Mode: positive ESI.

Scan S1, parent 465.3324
82.0654 <0.152> "C5H8N+"
95.0858 <0.040>
128.0707 <1.000> "C6H10NO2+"
129.0736 <0.058>
266.2845 <0.043> "C18H36N+"
310.2741 <0.101> "C19H36NO2+"
325.2744 <0.139> "C20H37O3+"
465.3314 <0.099> "C26H45N2O5+ precursor"
What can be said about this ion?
The ion is best explained as C26H45N2O5+. Observed at 13.4 min.

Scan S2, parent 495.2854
70.0653 <0.089> "C4H8N+"
79.0538 <0.111> "C6H7+"
81.0337 <0.084> "C5H5O+"
81.0701 <0.088> "C6H9+"
97.0755 <0.084> "C5H9N2+"
105.0699 <0.140> "C8H9+"
107.0490 <0.280> "C7H7O+"
107.0856 <0.093> "C8H11+"
109.0283 <0.092> "C6H5O2+"
109.1006 <0.155> "C8H13+"
119.0856 <0.084> "C9H11+"
121.1012 <0.196> "C9H13+"
122.0603 <0.139> "C7H8NO+"
123.0445 <0.114> "C7H7O2+"
133.1014 <0.087> "C10H13+"
139.0864 <0.108> "C7H11N2O+"
140.0705 <0.232> "C7H10NO2+"
145.0646 <0.103> "C10H9O+"
147.1168 <0.210> "C11H15+"
157.0980 <0.111> "C7H13N2O2+"
164.0340 <0.102> "C8H6NO3+"
165.0662 <0.232> "C8H9N2O2+"
166.0493 <0.295> "C8H8NO3+"
183.0768 <0.298> "C8H11N2O3+"
184.0611 <0.112> "C8H10NO4+"
194.0815 <0.085> "C10H12NO3+"
213.1629 <0.084> "C16H21+"
229.1583 <0.152> "C16H21O+"
275.1025 <0.267> "C14H15N2O4+"
279.1752 <0.088> "C20H23O+"
459.2653 <0.088> "C29H35N2O3+ loss of 2 H2O"
475.2585 <0.093>
477.2736 <0.523> "C29H37N2O4+ loss of H2O"
478.2766 <0.136>
493.2669 <0.310>
495.2836 <1.000> "C29H39N2O5+ precursor"
Annotation?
C29H39N2O5+; most likely C29H38N2O5 as [M+H]+. No structure assigned. Observed at 13.0 min.
Candidates for C29H38N2O5 [M+H]+, with the chance of each: 12% Ikarugamycin epoxide, CCC1C(C)CC2C3CC4C=CC(O)=C5C(=O)NC(CCCNC(=O)C=CCC4C3C3OC3C12)C5=O; 6% Xanthobaccin C, CCC1CC2CC3C4CC=CC(=O)NCCCC5NC(=O)C(=C5O)C(=O)C=CC4CC(=O)C3C2C1C; 82% none of these

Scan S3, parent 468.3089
71.0858 <0.038>
81.0699 <0.051> "C6H9+"
85.1012 <0.058> "C6H13+"
95.0862 <0.095> "C7H11+"
109.1013 <0.045> "C8H13+"
140.0699 <0.047> "C7H10NO2+"
152.0704 <0.047> "C8H10NO2+"
158.0810 <0.323> "C7H12NO3+"
159.0841 <0.040>
198.0765 <0.156> "C9H12NO4+"
216.0865 <0.047>
227.1391 <0.141>
296.2940 <0.091> "C19H38NO+"
325.2741 <0.224> "C20H37O3+"
326.2773 <0.094>
327.2891 <1.000> "C20H39O3+"
328.2919 <0.165>
448.2830 <0.045>
466.2909 <0.066>
468.3096 <0.073> "C22H47NO7P+ precursor"
What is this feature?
lysophosphatidylethanolamine; LPE 17:0; C22H46NO7P; [M+H]+. Observed at 13.1 min.

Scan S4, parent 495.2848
79.0544 <0.375> "C6H7+"
91.0546 <0.125> "C7H7+"
93.0698 <0.141> "C7H9+"
105.0700 <0.190> "C8H9+"
107.0491 <0.637> "C7H7O+"
109.1014 <0.212> "C8H13+"
119.0859 <0.101> "C9H11+"
121.1009 <0.317> "C9H13+"
122.0605 <0.143> "C7H8NO+"
123.0438 <0.121> "C7H7O2+"
123.1165 <0.103> "C9H15+"
126.0191 <0.160> "C5H4NO3+"
133.0648 <0.213> "C9H9O+"
139.0863 <0.111> "C7H11N2O+"
140.0705 <0.191> "C7H10NO2+"
145.0652 <0.115> "C10H9O+"
147.1169 <0.155> "C11H15+"
157.0990 <0.120>
159.0806 <0.124> "C11H11O+"
164.0340 <0.374> "C8H6NO3+"
165.0662 <0.252> "C8H9N2O2+"
166.0492 <0.361> "C8H8NO3+"
173.1328 <0.103> "C13H17+"
183.0772 <0.271> "C8H11N2O3+"
184.0609 <0.119> "C8H10NO4+"
229.1589 <0.189> "C16H21O+"
275.1029 <0.236> "C14H15N2O4+"
279.1750 <0.129> "C20H23O+"
353.3049 <0.187>
459.2610 <0.106>
475.2589 <0.213>
476.2577 <0.115>
477.2737 <0.616> "C29H37N2O4+ loss of H2O"
478.2772 <0.184>
493.2692 <0.570>
495.2825 <1.000> "C29H39N2O5+ precursor"
What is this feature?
C29H39N2O5+; most likely C29H38N2O5 as [M+H]+. No structure assigned. Observed at 13.3 min.

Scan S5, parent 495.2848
79.0542 <0.328> "C6H7+"
81.0700 <0.151> "C6H9+"
91.0546 <0.136> "C7H7+"
93.0699 <0.116> "C7H9+"
105.0700 <0.194> "C8H9+"
107.0492 <0.575> "C7H7O+"
109.1015 <0.209> "C8H13+"
121.1010 <0.275> "C9H13+"
122.0597 <0.150> "C7H8NO+"
123.0445 <0.132> "C7H7O2+"
126.0188 <0.124> "C5H4NO3+"
133.0649 <0.179> "C9H9O+"
138.0553 <0.114> "C7H8NO2+"
139.0866 <0.105> "C7H11N2O+"
140.0707 <0.166> "C7H10NO2+"
145.0652 <0.136> "C10H9O+"
147.1175 <0.131> "C11H15+"
158.0809 <0.165> "C7H12NO3+"
159.0809 <0.136> "C11H11O+"
164.0341 <0.263> "C8H6NO3+"
165.0662 <0.214> "C8H9N2O2+"
166.0500 <0.333> "C8H8NO3+"
173.1323 <0.140> "C13H17+"
183.0766 <0.252> "C8H11N2O3+"
184.0604 <0.100> "C8H10NO4+"
227.1410 <0.131>
229.1590 <0.219> "C16H21O+"
275.1030 <0.229> "C14H15N2O4+"
279.1754 <0.118> "C20H23O+"
353.3059 <0.224>
459.2638 <0.129> "C29H35N2O3+ loss of 2 H2O"
475.2600 <0.201>
477.2746 <0.643> "C29H37N2O4+ loss of H2O"
478.2769 <0.166>
493.2686 <0.510>
495.2825 <1.000> "C29H39N2O5+ precursor"
Identity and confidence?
C29H39N2O5+; most likely C29H38N2O5 as [M+H]+. No structure assigned. Observed at 13.3 min.

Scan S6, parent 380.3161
82.0653 <0.287> "C5H8N+"
83.0689 <0.015>
100.0759 <0.018>
128.0707 <1.000> "C6H10NO2+"
129.0737 <0.051>
380.3163 <0.234> "C23H42NO3+ precursor"
Annotation?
C23H42NO3+; most likely C23H41NO3 as [M+H]+. No structure assigned. Observed at 13.0 min.

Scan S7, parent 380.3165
82.0651 <0.268> "C5H8N+"
83.0682 <0.016>
100.0764 <0.018>
128.0706 <1.000> "C6H10NO2+"
129.0740 <0.061>
380.3153 <0.229> "C23H42NO3+ precursor"
Identity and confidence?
C23H42NO3+; most likely C23H41NO3 as [M+H]+. No structure assigned. Observed at 12.9 min.

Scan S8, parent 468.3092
71.0855 <0.037>
83.0860 <0.071> "C6H11+"
85.1016 <0.055> "C6H13+"
95.0858 <0.090> "C7H11+"
98.9839 <0.047> "H4O4P+"
140.0729 <0.046>
158.0815 <0.250> "C7H12NO3+"
216.0634 <0.078> "C5H15NO6P+"
227.1393 <0.132>
296.2950 <0.148> "C19H38NO+"
325.2736 <0.196> "C20H37O3+"
326.2780 <0.045>
327.2893 <1.000> "C20H39O3+"
328.2939 <0.163>
407.2549 <0.085> "C20H40O6P+ loss of C2H7NO"
450.3002 <0.141>
468.3079 <0.314> "C22H47NO7P+ precursor"
What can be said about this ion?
lysophosphatidylethanolamine; LPE 17:0; C22H46NO7P; [M+H]+. Observed at 13.3 min.

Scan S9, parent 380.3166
82.0650 <0.251> "C5H8N+"
100.0758 <0.017>
128.0705 <1.000> "C6H10NO2+"
129.0740 <0.053>
380.3155 <0.115> "C23H42NO3+ precursor"
What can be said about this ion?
C23H42NO3+; most likely C23H41NO3 as [M+H]+. No structure assigned. Observed at 13.2 min.

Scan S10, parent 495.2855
70.0651 <0.087> "C4H8N+"
79.0537 <0.158> "C6H7+"
81.0335 <0.092> "C5H5O+"
81.0698 <0.080> "C6H9+"
91.0539 <0.097> "C7H7+"
93.0693 <0.108> "C7H9+"
97.0762 <0.084> "C5H9N2+"
105.0698 <0.146> "C8H9+"
107.0490 <0.318> "C7H7O+"
109.0285 <0.083> "C6H5O2+"
109.1011 <0.186> "C8H13+"
121.1011 <0.158> "C9H13+"
122.0604 <0.147> "C7H8NO+"
123.0439 <0.164> "C7H7O2+"
123.1169 <0.082> "C9H15+"
133.0647 <0.083> "C9H9O+"
133.1004 <0.085> "C10H13+"
139.0864 <0.090> "C7H11N2O+"
140.0706 <0.254> "C7H10NO2+"
141.0711 <0.082>
143.0846 <0.086> "C11H11+"
147.1167 <0.172> "C11H15+"
164.0344 <0.130> "C8H6NO3+"
165.0659 <0.237> "C8H9N2O2+"
166.0500 <0.292> "C8H8NO3+"
183.0768 <0.303> "C8H11N2O3+"
184.0607 <0.112> "C8H10NO4+"
229.1577 <0.149> "C16H21O+"
275.1025 <0.193> "C14H15N2O4+"
279.1744 <0.091> "C20H23O+"
459.2648 <0.104> "C29H35N2O3+ loss of 2 H2O"
475.2586 <0.131>
477.2733 <0.565> "C29H37N2O4+ loss of H2O"
478.2766 <0.139>
493.2678 <0.382>
495.2835 <1.000> "C29H39N2O5+ precursor"
Best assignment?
C29H39N2O5+; most likely C29H38N2O5 as [M+H]+. No structure assigned. Observed at 13.0 min.

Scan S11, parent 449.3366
82.0648 <0.114> "C5H8N+"
128.0706 <1.000> "C6H10NO2+"
129.0750 <0.059>
136.0753 <0.054> "C8H10NO+"
142.0859 <0.141> "C7H12NO2+"
199.1077 <0.097> "C9H15N2O3+"
311.2573 <0.077> "C19H35O3+"
432.3105 <0.187> "C26H42NO4+ loss of NH3"
What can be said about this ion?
Ion formula probably C26H45N2O4+. Observed at 13.2 min.

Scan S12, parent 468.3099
81.0698 <0.050> "C6H9+"
84.0812 <0.035>
85.1013 <0.055> "C6H13+"
95.0860 <0.076> "C7H11+"
97.1015 <0.044> "C7H13+"
109.1014 <0.055> "C8H13+"
128.0698 <0.036>
140.0706 <0.103> "C7H10NO2+"
152.0700 <0.047> "C8H10NO2+"
158.0813 <0.669> "C7H12NO3+"
159.0842 <0.062>
198.0759 <0.136> "C9H12NO4+"
227.1392 <0.420>
228.1425 <0.062>
296.2946 <0.079> "C19H38NO+"
325.2743 <0.298> "C20H37O3+"
326.2766 <0.092>
327.2890 <1.000> "C20H39O3+"
328.2928 <0.199>
466.2919 <0.061>
468.3113 <0.076> "C22H47NO7P+ precursor"
What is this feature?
lysophosphatidylethanolamine; LPE 17:0; C22H46NO7P; [M+H]+. The spectrum gives chain length, not branching or attachment site. Observed at 13.1 min.

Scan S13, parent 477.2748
70.0647 <0.019>
79.0540 <0.051> "C6H7+"
84.0806 <0.044> "C5H10N+"
107.0498 <0.024>
121.1005 <0.020>
140.0710 <0.125> "C7H10NO2+"
158.0810 <1.000> "C7H12NO3+"
173.0961 <0.057> "C12H13O+"
227.1391 <0.538> "C11H19N2O3+"
339.2906 <0.117>
475.2574 <0.048>
477.2727 <0.087> "C29H37N2O4+ precursor"
What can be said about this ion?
The ion is C29H37N2O4+. This ion alone may not settle the call. Observed at 13.0 min.

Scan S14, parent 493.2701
77.0386 <0.080> "C6H5+"
79.0544 <0.342> "C6H7+"
81.0697 <0.071> "C6H9+"
91.0541 <0.079> "C7H7+"
93.0703 <0.108> "C7H9+"
105.0701 <0.171> "C8H9+"
107.0496 <0.500> "C7H7O+"
109.1010 <0.107> "C8H13+"
119.0858 <0.074> "C9H11+"
121.1014 <0.253> "C9H13+"
126.0190 <0.158> "C5H4NO3+"
131.0855 <0.071> "C10H11+"
133.0652 <0.152> "C9H9O+"
138.0549 <0.091> "C7H8NO2+"
139.0861 <0.075> "C7H11N2O+"
143.0856 <0.070> "C11H11+"
147.1167 <0.079> "C11H15+"
157.1003 <0.075> "C12H13+"
164.0343 <0.383> "C8H6NO3+"
165.0671 <0.082>
166.0500 <0.113> "C8H8NO3+"
173.1324 <0.096> "C13H17+"
181.0615 <0.088> "C8H9N2O3+"
182.0456 <0.082> "C8H8NO4+"
183.0774 <0.148>
215.1427 <0.082> "C15H19O+"
229.1599 <0.125>
275.1023 <0.080> "C14H15N2O4+"
279.1752 <0.082> "C20H23O+"
353.3044 <0.081>
420.2162 <0.140> "C26H30NO4+ loss of C3H7NO"
458.2325 <0.117> "C29H32NO4+ loss of H2O + NH3"
475.2586 <0.336> "C29H35N2O4+ loss of H2O"
476.2612 <0.109>
477.2752 <0.366>
493.2701 <1.000> "C29H37N2O5+ precursor"
Annotation?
C29H37N2O5+; most likely C29H36N2O5 as [M+H]+. No structure assigned. Observed at 13.3 min.

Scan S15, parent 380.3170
82.0651 <0.229> "C5H8N+"
100.0756 <0.014>
128.0705 <1.000> "C6H10NO2+"
129.0738 <0.054>
380.3153 <0.124> "C23H42NO3+ precursor"
Annotation?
C23H42NO3+; most likely C23H41NO3 as [M+H]+. No structure assigned. Observed at 13.2 min.

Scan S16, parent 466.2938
83.0848 <0.077> "C6H11+"
95.0848 <0.064> "C7H11+"
97.1011 <0.053> "C7H13+"
98.9847 <0.068> "H4O4P+"
109.1015 <0.059> "C8H13+"
121.1006 <0.070> "C9H13+"
128.0705 <0.079> "C6H10NO2+"
294.2795 <0.169> "C19H36NO+"
325.2733 <1.000> "C20H37O3+"
326.2769 <0.181>
405.2373 <0.073>
448.2816 <0.132> "C22H43NO6P+ loss of H2O"
466.2922 <0.398> "C22H45NO7P+ precursor"
Identity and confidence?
Fragments are those of a lysophosphatidylethanolamine. Mass fits LPE 17:1, C22H44NO7P, as [M+H]+. Observed at 12.9 min.

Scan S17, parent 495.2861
70.0650 <0.089> "C4H8N+"
81.0334 <0.110> "C5H5O+"
91.0545 <0.091> "C7H7+"
93.0699 <0.125> "C7H9+"
97.0764 <0.094> "C5H9N2+"
105.0704 <0.113> "C8H9+"
107.0498 <0.236> "C7H7O+"
107.0859 <0.113> "C8H11+"
109.1017 <0.180> "C8H13+"
121.1013 <0.137> "C9H13+"
122.0604 <0.146> "C7H8NO+"
123.0442 <0.204> "C7H7O2+"
123.1169 <0.103> "C9H15+"
133.1017 <0.105> "C10H13+"
139.0864 <0.131> "C7H11N2O+"
140.0710 <0.360> "C7H10NO2+"
143.0862 <0.106> "C11H11+"
147.1173 <0.224> "C11H15+"
157.0989 <0.091>
159.0812 <0.099> "C11H11O+"
165.0667 <0.245> "C8H9N2O2+"
166.0501 <0.418> "C8H8NO3+"
183.0770 <0.325> "C8H11N2O3+"
184.0612 <0.133> "C8H10NO4+"
187.1482 <0.088> "C14H19+"
194.0818 <0.112> "C10H12NO3+"
213.1648 <0.100>
229.1591 <0.188> "C16H21O+"
275.1031 <0.270> "C14H15N2O4+"
279.1753 <0.106> "C20H23O+"
322.3106 <0.313>
459.2649 <0.090> "C29H35N2O3+ loss of 2 H2O"
477.2744 <0.726> "C29H37N2O4+ loss of H2O"
478.2778 <0.218>
493.2699 <0.578>
495.2854 <1.000> "C29H39N2O5+ precursor"
What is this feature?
C29H39N2O5+; most likely C29H38N2O5 as [M+H]+. No structure assigned. Observed at 12.8 min.
Candidates for C29H38N2O5 [M+H]+, with the chance of each: 13% Ikarugamycin epoxide, CCC1C(C)CC2C3CC4C=CC(O)=C5C(=O)NC(CCCNC(=O)C=CCC4C3C3OC3C12)C5=O; 6% Xanthobaccin C, CCC1CC2CC3C4CC=CC(=O)NCCCC5NC(=O)C(=C5O)C(=O)C=CC4CC(=O)C3C2C1C; 81% none of these

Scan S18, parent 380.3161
82.0650 <0.275> "C5H8N+"
100.0764 <0.019>
128.0703 <1.000> "C6H10NO2+"
129.0742 <0.066>
380.3155 <0.266> "C23H42NO3+ precursor"
Best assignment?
C23H42NO3+; most likely C23H41NO3 as [M+H]+. No structure assigned. Observed at 12.9 min.

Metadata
Organism: Pseudoalteromonas
Acquired on: impact II
Extract: dried (lyophilized) material
Material: bacterial culture from coral isolate
